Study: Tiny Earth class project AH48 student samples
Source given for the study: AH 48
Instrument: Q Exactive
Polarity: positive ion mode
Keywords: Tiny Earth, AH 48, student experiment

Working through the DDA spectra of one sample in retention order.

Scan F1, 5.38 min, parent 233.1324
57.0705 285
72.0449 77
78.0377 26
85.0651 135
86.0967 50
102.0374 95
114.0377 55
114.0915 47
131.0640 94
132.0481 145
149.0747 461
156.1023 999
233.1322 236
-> Ion formula C10H21N2O2S+; adduct and structure open. Class: Carboxylic acids and derivatives.
Assigned peaks: 233.1322 precursor | 156.1023 C8H14NO2+ loss of C2H7NS | 149.0747 C5H13N2OS+ loss of C5H8O | 132.0481 C5H10NOS+ loss of C5H11NO | 131.0640 C5H11N2S+ loss of C5H10O2 | 114.0915 C6H12NO+ loss of C4H9NOS | 114.0377 C5H8NS+ loss of C5H13NO2 | 102.0374 C4H8NS+ loss of C6H13NO2 | 86.0967 C5H12N+ loss of C5H9NO2S | 85.0651 C5H9O+ loss of C5H12N2OS | 72.0449 C3H6NO+ loss of C7H15NOS | 57.0705 C4H9+ loss of C6H12N2O2S

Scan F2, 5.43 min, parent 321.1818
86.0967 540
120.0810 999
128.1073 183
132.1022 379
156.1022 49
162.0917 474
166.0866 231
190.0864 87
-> Ion C17H25N2O4+, likely [M+H]+ of C17H24N2O4; structure open. Class: Carboxylic acids and derivatives.
Assigned peaks: 190.0864 C11H12NO2+ loss of C6H13NO2 | 166.0866 C9H12NO2+ loss of C8H13NO2 | 162.0917 C10H12NO+ loss of C7H13NO3 | 156.1022 C8H14NO2+ loss of C9H11NO2 | 132.1022 C6H14NO2+ loss of C11H11NO2 | 128.1073 C7H14NO+ loss of C10H11NO3 | 120.0810 C8H10N+ | 86.0967 C5H12N+
Candidates for C17H24N2O4 [M+H]+, with the chance of each: 0.45 CC(=O)NC(Cc1ccccc1)C(=O)NC(CC(C)C)C(=O)O | 0.09 CC(=O)NC(CC(C)C)C(=O)NC(Cc1ccccc1)C(=O)O | 0.46 something else

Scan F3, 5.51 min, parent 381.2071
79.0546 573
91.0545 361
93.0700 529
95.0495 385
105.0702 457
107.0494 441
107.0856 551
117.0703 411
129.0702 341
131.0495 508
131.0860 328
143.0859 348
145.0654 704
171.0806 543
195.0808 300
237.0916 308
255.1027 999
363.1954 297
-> Ion formula C24H29O4+; adduct and structure open.
Assigned peaks: 363.1954 C24H27O3+ loss of H2O | 255.1027 C16H15O3+ loss of C8H14O | 237.0916 C16H13O2+ loss of C8H16O2 | 195.0808 C14H11O+ loss of C10H18O3 | 171.0806 C12H11O+ | 145.0654 C10H9O+ | 143.0859 C11H11+ | 131.0860 C10H11+ | 131.0495 C9H7O+ | 129.0702 C10H9+ | 117.0703 C9H9+ | 107.0856 C8H11+ | 107.0494 C7H7O+ | 105.0702 C8H9+ | 95.0495 C6H7O+ | 93.0700 C7H9+ | 91.0545 C7H7+ | 79.0546 C6H7+

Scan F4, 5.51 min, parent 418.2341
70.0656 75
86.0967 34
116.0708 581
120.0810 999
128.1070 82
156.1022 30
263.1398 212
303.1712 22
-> Ion C22H32N3O5+, likely [M+H]+ of C22H31N3O5; structure open.
Assigned peaks: 263.1398 C14H19N2O3+ loss of C8H13NO2 | 128.1070 C7H14NO+ | 120.0810 C8H10N+ | 116.0708 C5H10NO2+ | 70.0656 C4H8N+
Candidates for C22H31N3O5 [M+H]+, with the chance of each: 0.11 CCC(C)C(NC(C)=O)C(=O)NC(Cc1ccccc1)C(=O)N1CCCC1C(=O)O (in silico) | 0.10 CC(=O)NC(CC(C)C)C(=O)NC(Cc1ccccc1)C(=O)N1CCCC1C(=O)O (in silico) | 0.79 something else

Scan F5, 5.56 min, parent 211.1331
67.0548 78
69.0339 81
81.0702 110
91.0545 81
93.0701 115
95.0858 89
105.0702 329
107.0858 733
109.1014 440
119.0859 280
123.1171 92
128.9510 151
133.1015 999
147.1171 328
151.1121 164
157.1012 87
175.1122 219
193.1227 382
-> Tentative: Jasmonic acid (C12H18O3, [M+H]+), CCC=CCC1C(=O)CCC1CC(=O)O, or a close isomer. Compound class: Fatty Acyls.
Assigned peaks: 193.1227 C12H17O2+ loss of H2O | 175.1122 C12H15O+ loss of 2 H2O | 157.1012 C12H13+ loss of 3 H2O | 151.1121 C10H15O+ loss of C2H4O2 | 147.1171 C11H15+ loss of CH2O2 + H2O | 133.1015 C10H13+ loss of C2H6O3 | 123.1171 C9H15+ loss of C3H4O3 | 119.0859 C9H11+ loss of C3H8O3 | 109.1014 C8H13+ loss of C4H6O3 | 107.0858 C8H11+ loss of C4H8O3 | 105.0702 C8H9+ loss of C4H10O3 | 95.0858 C7H11+ loss of C5H8O3 | 93.0701 C7H9+ loss of C5H10O3 | 91.0545 C7H7+ loss of C5H12O3 | 81.0702 C6H9+ loss of C6H10O3 | 67.0548 C5H7+ loss of C7H12O3

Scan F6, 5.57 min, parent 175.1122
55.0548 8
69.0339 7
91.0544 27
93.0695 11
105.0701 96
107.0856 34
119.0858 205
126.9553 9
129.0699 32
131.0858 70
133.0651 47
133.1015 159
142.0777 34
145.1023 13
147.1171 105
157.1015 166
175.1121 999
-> Ion formula C12H15O+; adduct and structure open. May be an in-source fragment of F5.
Assigned peaks: 175.1121 precursor | 157.1015 C12H13+ loss of H2O | 147.1171 C11H15+ loss of CO | 145.1023 C11H13+ loss of CH2O | 142.0777 C11H10+• | 133.1015 C10H13+ loss of C2H2O | 133.0651 C9H9O+ loss of C3H6 | 131.0858 C10H11+ loss of C2H4O | 129.0699 C10H9+ loss of C2H6O | 119.0858 C9H11+ loss of C3H4O | 107.0856 C8H11+ loss of C4H4O | 105.0701 C8H9+ loss of C4H6O | 93.0695 C7H9+ loss of C5H6O | 91.0544 C7H7+ loss of C5H8O

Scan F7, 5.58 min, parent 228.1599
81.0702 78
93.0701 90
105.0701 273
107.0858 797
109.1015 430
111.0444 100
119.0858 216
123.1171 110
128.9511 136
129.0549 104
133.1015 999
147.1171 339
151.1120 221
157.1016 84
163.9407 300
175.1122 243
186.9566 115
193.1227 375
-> Ion C12H22NO3+, likely [M+NH4]+ of C12H18O3; structure open.
Assigned peaks: 193.1227 C12H17O2+ loss of H2O + NH3 | 175.1122 C12H15O+ loss of 2 H2O + NH3 | 157.1016 C12H13+ loss of H9NO3 | 151.1120 C10H15O+ loss of C2H7NO2 | 147.1171 C11H15+ loss of CH7NO3 | 133.1015 C10H13+ loss of C2H9NO3 | 129.0549 C6H9O3+ loss of C6H13N | 123.1171 C9H15+ loss of C3H7NO3 | 119.0858 C9H11+ loss of C3H11NO3 | 111.0444 C6H7O2+ loss of C6H15NO | 109.1015 C8H13+ loss of C4H9NO3 | 107.0858 C8H11+ loss of C4H11NO3 | 105.0701 C8H9+ loss of C4H13NO3 | 93.0701 C7H9+ loss of C5H13NO3 | 81.0702 C6H9+ loss of C6H13NO3

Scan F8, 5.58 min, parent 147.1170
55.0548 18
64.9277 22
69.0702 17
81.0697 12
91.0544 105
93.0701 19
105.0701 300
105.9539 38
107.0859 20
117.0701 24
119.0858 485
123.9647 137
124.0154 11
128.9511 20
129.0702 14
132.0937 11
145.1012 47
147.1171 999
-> Ion formula C11H15+; adduct and structure open.
Assigned peaks: 147.1171 precursor | 119.0858 C9H11+ loss of C2H4 | 117.0701 C9H9+ loss of C2H6 | 107.0859 C8H11+ loss of C3H4 | 105.0701 C8H9+ loss of C3H6 | 91.0544 C7H7+ loss of C4H8

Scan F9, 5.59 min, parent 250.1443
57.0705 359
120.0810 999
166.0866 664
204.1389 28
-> Ion formula C14H20NO3+; adduct and structure open. Class: Carboxylic acids and derivatives.
Assigned peaks: 166.0866 C9H12NO2+ loss of C5H8O | 120.0810 C8H10N+ loss of C6H10O3 | 57.0705 C4H9+ loss of C10H11NO3

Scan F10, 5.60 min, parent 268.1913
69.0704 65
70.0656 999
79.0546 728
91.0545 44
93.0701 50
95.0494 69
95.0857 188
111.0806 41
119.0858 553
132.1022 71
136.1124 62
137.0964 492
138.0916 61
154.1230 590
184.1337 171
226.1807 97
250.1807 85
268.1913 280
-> Ion formula C15H26NO3+; adduct and structure open.
Assigned peaks: 268.1913 precursor | 250.1807 C15H24NO2+ loss of H2O | 226.1807 C13H24NO2+ loss of C2H2O | 184.1337 C10H18NO2+ loss of C5H8O | 154.1230 C9H16NO+ loss of C6H10O2 | 138.0916 C8H12NO+ loss of C7H14O2 | 137.0964 C9H13O+ loss of C6H13NO2 | 136.1124 C9H14N+ loss of C6H12O3 | 132.1022 C6H14NO2+ loss of C9H12O | 119.0858 C9H11+ loss of C6H15NO3 | 111.0806 C7H11O+ loss of C8H15NO2 | 95.0857 C7H11+ loss of C8H15NO3 | 95.0494 C6H7O+ loss of C9H19NO2 | 93.0701 C7H9+ loss of C8H17NO3 | 91.0545 C7H7+ loss of C8H19NO3 | 79.0546 C6H7+ loss of C9H19NO3 | 70.0656 C4H8N+ loss of C11H18O3 | 69.0704 C5H9+ loss of C10H17NO3

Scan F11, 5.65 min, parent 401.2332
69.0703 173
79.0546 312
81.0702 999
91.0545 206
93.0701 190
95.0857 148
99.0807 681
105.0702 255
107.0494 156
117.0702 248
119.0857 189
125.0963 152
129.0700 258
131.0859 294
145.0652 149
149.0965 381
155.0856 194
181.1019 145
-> Ion formula C24H33O5+; adduct and structure open.
Assigned peaks: 181.1019 C14H13+ | 155.0856 C12H11+ | 149.0965 C10H13O+ | 145.0652 C10H9O+ | 131.0859 C10H11+ | 129.0700 C10H9+ | 125.0963 C8H13O+ | 119.0857 C9H11+ | 117.0702 C9H9+ | 107.0494 C7H7O+ | 105.0702 C8H9+ | 99.0807 C6H11O+ | 95.0857 C7H11+ | 93.0701 C7H9+ | 91.0545 C7H7+ | 81.0702 C6H9+ | 79.0546 C6H7+ | 69.0703 C5H9+

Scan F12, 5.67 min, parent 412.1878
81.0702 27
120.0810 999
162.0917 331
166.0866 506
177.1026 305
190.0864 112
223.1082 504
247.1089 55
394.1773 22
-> Ion C22H26N3O5+, likely [M+H]+ of C22H25N3O5; structure open. Class: Polypeptides.
Assigned peaks: 247.1089 C13H15N2O3+ loss of C9H11NO2 | 223.1082 C11H15N2O3+ loss of C11H11NO2 | 190.0864 C11H12NO2+ | 177.1026 C10H13N2O+ | 166.0866 C9H12NO2+ | 162.0917 C10H12NO+ | 120.0810 C8H10N+
Candidates for C22H25N3O5 [M+H]+, with the chance of each: 0.22 CC(=O)NC(Cc1ccccc1)C(=O)NCC(=O)NC(Cc1ccccc1)C(=O)O (in silico) | 0.78 something else

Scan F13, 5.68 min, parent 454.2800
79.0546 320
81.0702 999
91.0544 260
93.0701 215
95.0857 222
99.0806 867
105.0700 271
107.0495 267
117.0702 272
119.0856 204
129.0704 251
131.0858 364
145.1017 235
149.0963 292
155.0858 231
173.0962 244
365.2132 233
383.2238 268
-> Ion C24H40NO7+, likely [M+NH4]+ of C24H36O7; structure open.
Assigned peaks: 383.2238 C24H31O4+ loss of H9NO3 | 365.2132 C24H29O3+ loss of H11NO4 | 173.0962 C12H13O+ | 155.0858 C12H11+ | 149.0963 C10H13O+ | 145.1017 C11H13+ | 131.0858 C10H11+ | 129.0704 C10H9+ | 119.0856 C9H11+ | 117.0702 C9H9+ | 107.0495 C7H7O+ | 105.0700 C8H9+ | 99.0806 C6H11O+ | 95.0857 C7H11+ | 93.0701 C7H9+ | 91.0544 C7H7+ | 81.0702 C6H9+ | 79.0546 C6H7+

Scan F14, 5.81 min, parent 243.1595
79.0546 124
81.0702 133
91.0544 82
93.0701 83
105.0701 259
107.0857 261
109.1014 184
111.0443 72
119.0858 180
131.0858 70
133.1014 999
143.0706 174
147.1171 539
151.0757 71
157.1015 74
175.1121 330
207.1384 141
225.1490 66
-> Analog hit: Methyl jasmonate | CCC=CCC1C(=O)CCC1CC(=O)OC | [M+H]+ | delta +18.0106 | +H2O. Ion formula C13H23O4+. The scaffold is a hypothesis.
Assigned peaks: 225.1490 C13H21O3+ loss of H2O | 207.1384 C13H19O2+ loss of 2 H2O | 175.1121 C12H15O+ loss of CH8O3 | 147.1171 C11H15+ loss of C2H8O4 | 133.1014 C10H13+ loss of C3H10O4 | 131.0858 C10H11+ loss of C3H12O4 | 119.0858 C9H11+ loss of C4H12O4 | 109.1014 C8H13+ loss of C5H10O4 | 107.0857 C8H11+ loss of C5H12O4 | 105.0701 C8H9+ loss of C5H14O4 | 93.0701 C7H9+ loss of C6H14O4 | 91.0544 C7H7+ loss of C6H16O4 | 81.0702 C6H9+ loss of C7H14O4 | 79.0546 C6H7+ loss of C7H16O4

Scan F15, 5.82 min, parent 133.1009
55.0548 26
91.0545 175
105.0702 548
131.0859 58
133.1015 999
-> Ion formula C10H13+; adduct and structure open.
Assigned peaks: 133.1015 precursor | 105.0702 C8H9+ loss of C2H4 | 91.0545 C7H7+ loss of C3H6 | 55.0548 C4H7+ loss of C6H6

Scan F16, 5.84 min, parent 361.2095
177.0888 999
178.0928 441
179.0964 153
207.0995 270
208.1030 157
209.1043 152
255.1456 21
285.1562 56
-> Not annotated.

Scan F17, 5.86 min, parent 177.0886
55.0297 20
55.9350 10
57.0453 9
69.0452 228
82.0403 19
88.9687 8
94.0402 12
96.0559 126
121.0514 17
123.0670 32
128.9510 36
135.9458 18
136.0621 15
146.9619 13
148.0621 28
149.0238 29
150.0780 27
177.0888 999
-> Ion formula C7H9N6+; adduct and structure open. Possibly formed in the source.
Assigned peaks: 177.0888 precursor | 150.0780 C6H8N5+ loss of HCN | 148.0621 C6H6N5+ loss of CH3N | 136.0621 C5H6N5+ loss of C2H3N | 123.0670 C5H7N4+ loss of C2H2N2 | 121.0514 C5H5N4+ loss of C2H4N2 | 96.0559 C4H6N3+ loss of C3H3N3 | 94.0402 C4H4N3+ loss of C3H5N3 | 82.0403 C3H4N3+ loss of C4H5N3 | 69.0452 C3H5N2+ loss of C4H4N4 | 55.0297 C2H3N2+ loss of C5H6N4

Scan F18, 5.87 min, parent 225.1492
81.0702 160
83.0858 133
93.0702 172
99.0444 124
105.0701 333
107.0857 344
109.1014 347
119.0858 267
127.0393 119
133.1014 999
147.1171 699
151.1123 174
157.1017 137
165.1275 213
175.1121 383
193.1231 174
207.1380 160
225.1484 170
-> Ion C13H21O3+, likely [M+H]+ of C13H20O3; structure open.
Assigned peaks: 225.1484 precursor | 207.1380 C13H19O2+ loss of H2O | 193.1231 C12H17O2+ loss of CH4O | 175.1121 C12H15O+ loss of CH6O2 | 165.1275 C11H17O+ loss of C2H4O2 | 157.1017 C12H13+ loss of CH8O3 | 151.1123 C10H15O+ loss of C3H6O2 | 147.1171 C11H15+ loss of C2H6O3 | 133.1014 C10H13+ loss of C3H8O3 | 127.0393 C6H7O3+ loss of C7H14 | 119.0858 C9H11+ loss of C4H10O3 | 109.1014 C8H13+ loss of C5H8O3 | 107.0857 C8H11+ loss of C5H10O3 | 105.0701 C8H9+ loss of C5H12O3 | 99.0444 C5H7O2+ loss of C8H14O | 93.0702 C7H9+ loss of C6H12O3 | 83.0858 C6H11+ loss of C7H10O3 | 81.0702 C6H9+ loss of C7H12O3
Candidates for C13H20O3 [M+H]+, with the chance of each: 0.12 Methyl jasmonate, CCC=CCC1C(=O)CCC1CC(=O)OC | 0.07 methyl 7-(5-oxocyclopenten-1-yl)heptanoate, COC(=O)CCCCCCC1=CCCC1=O | 0.81 something else

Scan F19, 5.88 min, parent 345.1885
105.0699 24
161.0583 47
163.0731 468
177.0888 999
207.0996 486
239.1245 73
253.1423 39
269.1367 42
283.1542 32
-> No confident match or formula.

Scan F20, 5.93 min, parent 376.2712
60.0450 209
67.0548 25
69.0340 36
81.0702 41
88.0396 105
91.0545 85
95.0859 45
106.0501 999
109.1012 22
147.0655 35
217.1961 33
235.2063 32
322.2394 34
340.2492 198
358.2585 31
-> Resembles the [M+H]+ spectrum of 3-hydroxyhexadecanoyl serine (CCCCCCCCCCCCCC(O)CC(=O)NC(CO)C(=O)O, m/z 360.2744); the precursor differs by +O. That gives C19H37NO6 ([M+H]+). Suggests an extra oxygen (hydroxylated or oxidized form). The scaffold is a hypothesis.
Assigned peaks: 358.2585 C19H36NO5+ loss of H2O | 340.2492 C19H34NO4+ loss of 2 H2O | 235.2063 C16H27O+ loss of C3H11NO5 | 109.1012 C8H13+ | 106.0501 C3H8NO3+ | 95.0859 C7H11+ | 88.0396 C3H6NO2+ | 81.0702 C6H9+ | 67.0548 C5H7+ | 60.0450 C2H6NO+

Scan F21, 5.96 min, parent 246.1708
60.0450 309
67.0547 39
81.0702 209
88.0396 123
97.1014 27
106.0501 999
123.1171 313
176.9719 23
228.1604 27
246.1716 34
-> Ion formula C12H24NO4+; adduct and structure open. Class: Carboxylic acids and derivatives.
Assigned peaks: 246.1716 precursor | 123.1171 C9H15+ loss of C3H9NO4 | 106.0501 C3H8NO3+ loss of C9H16O | 88.0396 C3H6NO2+ loss of C9H18O2 | 81.0702 C6H9+ loss of C6H15NO4 | 60.0450 C2H6NO+ loss of C10H18O3

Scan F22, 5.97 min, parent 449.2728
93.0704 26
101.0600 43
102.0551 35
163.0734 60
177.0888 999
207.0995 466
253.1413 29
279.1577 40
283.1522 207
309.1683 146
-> Unassigned.

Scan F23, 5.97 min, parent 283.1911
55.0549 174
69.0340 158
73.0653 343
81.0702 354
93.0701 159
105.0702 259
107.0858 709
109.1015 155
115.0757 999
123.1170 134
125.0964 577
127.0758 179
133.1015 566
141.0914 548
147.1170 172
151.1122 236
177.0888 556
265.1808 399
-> Ion formula C16H27O4+; adduct and structure open.
Assigned peaks: 265.1808 C16H25O3+ loss of H2O | 151.1122 C10H15O+ loss of C6H12O3 | 147.1170 C11H15+ loss of C5H12O4 | 141.0914 C8H13O2+ loss of C8H14O2 | 133.1015 C10H13+ loss of C6H14O4 | 127.0758 C7H11O2+ loss of C9H16O2 | 125.0964 C8H13O+ loss of C8H14O3 | 123.1170 C9H15+ loss of C7H12O4 | 115.0757 C6H11O2+ loss of C10H16O2 | 109.1015 C8H13+ loss of C8H14O4 | 107.0858 C8H11+ loss of C8H16O4 | 105.0702 C8H9+ loss of C8H18O4 | 93.0701 C7H9+ loss of C9H18O4 | 81.0702 C6H9+ | 73.0653 C4H9O+ | 69.0340 C4H5O+ | 55.0549 C4H7+

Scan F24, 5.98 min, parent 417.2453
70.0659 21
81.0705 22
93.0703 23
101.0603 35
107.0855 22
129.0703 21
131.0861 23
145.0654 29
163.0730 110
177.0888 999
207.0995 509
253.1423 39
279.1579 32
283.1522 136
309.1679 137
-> Unknown.

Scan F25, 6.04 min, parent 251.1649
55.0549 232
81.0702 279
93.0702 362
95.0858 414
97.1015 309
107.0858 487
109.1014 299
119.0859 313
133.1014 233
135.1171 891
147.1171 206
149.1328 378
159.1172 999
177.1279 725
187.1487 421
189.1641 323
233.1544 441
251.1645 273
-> Ion formula C15H23O3+; adduct and structure open.
Assigned peaks: 251.1645 precursor | 233.1544 C15H21O2+ loss of H2O | 189.1641 C14H21+ loss of CH2O3 | 187.1487 C14H19+ loss of CH2O2 + H2O | 177.1279 C12H17O+ loss of C3H6O2 | 159.1172 C12H15+ loss of C3H8O3 | 149.1328 C11H17+ loss of C4H6O3 | 147.1171 C11H15+ loss of C4H8O3 | 135.1171 C10H15+ loss of C5H8O3 | 133.1014 C10H13+ loss of C5H10O3 | 119.0859 C9H11+ loss of C6H12O3 | 109.1014 C8H13+ loss of C7H10O3 | 107.0858 C8H11+ loss of C7H12O3 | 97.1015 C7H13+ loss of C8H10O3 | 95.0858 C7H11+ loss of C8H12O3 | 93.0702 C7H9+ loss of C8H14O3 | 81.0702 C6H9+ loss of C9H14O3 | 55.0549 C4H7+ loss of C11H16O3

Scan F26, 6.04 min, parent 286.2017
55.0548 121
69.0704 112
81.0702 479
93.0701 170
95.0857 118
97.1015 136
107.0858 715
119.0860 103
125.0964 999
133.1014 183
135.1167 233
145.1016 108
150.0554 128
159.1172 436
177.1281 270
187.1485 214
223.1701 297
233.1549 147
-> Ion formula C15H28NO4+; adduct and structure open.
Assigned peaks: 233.1549 C15H21O2+ loss of 2 H2O + NH3 | 223.1701 C14H23O2+ loss of CH5NO2 | 187.1485 C14H19+ loss of CH9NO4 | 177.1281 C12H17O+ loss of C3H11NO3 | 159.1172 C12H15+ loss of C3H13NO4 | 150.0554 C8H8NO2+ loss of C7H20O2 | 145.1016 C11H13+ loss of C4H15NO4 | 135.1167 C10H15+ loss of C5H13NO4 | 133.1014 C10H13+ loss of C5H15NO4 | 125.0964 C8H13O+ loss of C7H15NO3 | 119.0860 C9H11+ loss of C6H17NO4 | 107.0858 C8H11+ loss of C7H17NO4 | 97.1015 C7H13+ loss of C8H15NO4 | 95.0857 C7H11+ loss of C8H17NO4 | 93.0701 C7H9+ loss of C8H19NO4 | 81.0702 C6H9+ | 69.0704 C5H9+ | 55.0548 C4H7+

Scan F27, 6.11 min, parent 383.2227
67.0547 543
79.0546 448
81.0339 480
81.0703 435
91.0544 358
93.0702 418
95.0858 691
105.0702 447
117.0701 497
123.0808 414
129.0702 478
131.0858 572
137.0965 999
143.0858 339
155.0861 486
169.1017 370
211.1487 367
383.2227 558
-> Ion formula C24H31O4+; adduct and structure open.
Assigned peaks: 383.2227 precursor | 211.1487 C16H19+ loss of C8H12O4 | 169.1017 C13H13+ | 155.0861 C12H11+ | 143.0858 C11H11+ | 137.0965 C9H13O+ | 131.0858 C10H11+ | 129.0702 C10H9+ | 123.0808 C8H11O+ | 117.0701 C9H9+ | 105.0702 C8H9+ | 95.0858 C7H11+ | 93.0702 C7H9+ | 91.0544 C7H7+ | 81.0703 C6H9+ | 81.0339 C5H5O+ | 79.0546 C6H7+ | 67.0547 C5H7+

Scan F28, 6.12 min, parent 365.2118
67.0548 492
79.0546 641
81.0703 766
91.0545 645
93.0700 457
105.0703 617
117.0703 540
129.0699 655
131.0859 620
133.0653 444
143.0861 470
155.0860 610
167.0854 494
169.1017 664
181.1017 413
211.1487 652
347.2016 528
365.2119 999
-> Ion formula C24H29O3+; adduct and structure open.
Assigned peaks: 365.2119 precursor | 347.2016 C24H27O2+ loss of H2O | 211.1487 C16H19+ loss of C8H10O3 | 181.1017 C14H13+ loss of C10H16O3 | 169.1017 C13H13+ loss of C11H16O3 | 167.0854 C13H11+ loss of C11H18O3 | 155.0860 C12H11+ | 143.0861 C11H11+ | 133.0653 C9H9O+ | 131.0859 C10H11+ | 129.0699 C10H9+ | 117.0703 C9H9+ | 105.0703 C8H9+ | 93.0700 C7H9+ | 91.0545 C7H7+ | 81.0703 C6H9+ | 79.0546 C6H7+ | 67.0548 C5H7+

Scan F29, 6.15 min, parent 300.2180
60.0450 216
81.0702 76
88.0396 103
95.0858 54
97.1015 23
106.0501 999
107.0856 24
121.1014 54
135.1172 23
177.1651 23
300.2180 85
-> Ion C16H30NO4+, likely [M+H]+ of C16H29NO4; structure open. Class: Carboxylic acids and derivatives.
Assigned peaks: 300.2180 precursor | 121.1014 C9H13+ loss of C7H17NO4 | 106.0501 C3H8NO3+ loss of C13H22O | 95.0858 C7H11+ | 88.0396 C3H6NO2+ | 81.0702 C6H9+ | 60.0450 C2H6NO+
